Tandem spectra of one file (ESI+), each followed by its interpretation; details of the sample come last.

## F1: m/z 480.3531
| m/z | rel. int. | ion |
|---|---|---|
| 115.0752 | 999 | C6H11O2+ |
| 57.0333 | 779 | C3H5O+ |
| 157.1223 | 457 | C9H17O2+ |
| 99.0803 | 305 | C6H11O+ |
| 97.0646 | 294 | C6H9O+ |
| 81.0696 | 173 | C6H9+ |
| 59.0490 | 169 | C3H7O+ |
| 149.0233 | 127 | C8H5O3+ |
| 189.0547 | 101 | C11H9O3+ |
| 75.0438 | 85 | C3H7O2+ |
| 69.0697 | 66 | C5H9+ |
| 193.0492 | 52 | C10H9O4+ |
| 207.0645 | 44 | C11H11O4+ |
| 116.0786 | 44 |  |
| 158.1252 | 43 |  |
| 117.0909 | 42 | C6H13O2+ |
| 133.0286 | 40 | C8H5O2+ |
What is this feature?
C24H50NO8+; most likely C24H46O8 as [M+NH4]+. No structure assigned. Estimated probability 0.96. tR 17.4 min.

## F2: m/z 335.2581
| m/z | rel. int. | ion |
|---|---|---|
| 111.0803 | 999 | C7H11O+ |
| 135.0804 | 628 | C9H11O+ |
| 89.0595 | 594 |  |
| 95.0853 | 379 | C7H11+ |
| 85.1010 | 374 | C6H13+ |
| 317.2473 | 360 | C21H33O2+ loss of H2O |
| 71.0853 | 344 | C5H11+ |
| 335.2598 | 340 | precursor |
| 133.0859 | 281 |  |
| 81.0697 | 242 | C6H9+ |
| 121.1012 | 230 | C9H13+ |
| 161.1323 | 215 | C12H17+ |
| 151.1117 | 211 | C10H15O+ |
| 123.1169 | 208 | C9H15+ |
| 107.0852 | 205 | C8H11+ |
| 137.0960 | 204 | C9H13O+ |
| 133.1007 | 202 | C10H13+ |
| 147.1166 | 194 | C11H15+ |
Which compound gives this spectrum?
C21H35O3+; most likely C21H34O3 as [M+H]+. No structure assigned. Estimated probability 0.92. tR 17.8 min.

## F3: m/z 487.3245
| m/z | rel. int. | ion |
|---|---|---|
| 487.3241 | 999 | precursor |
| 445.2771 | 48 | C21H42NaO8+ loss of C3H6 |
| 446.2798 | 12 |  |
| 444.2632 | 9 |  |
Best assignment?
The ion is C24H48NaO8+. Estimated probability 0.97. tR 17.3 min.

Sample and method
Source given for the study: environmental samples
Mass spectrometer: Q Exactive
Study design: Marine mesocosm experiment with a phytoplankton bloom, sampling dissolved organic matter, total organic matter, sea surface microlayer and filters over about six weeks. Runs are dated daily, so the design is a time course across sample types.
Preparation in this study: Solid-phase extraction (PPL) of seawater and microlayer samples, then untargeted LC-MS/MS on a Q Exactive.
Sample: extract: solid-phase extraction (PPL); setting: seaspray mesocosm; material: filter
Title: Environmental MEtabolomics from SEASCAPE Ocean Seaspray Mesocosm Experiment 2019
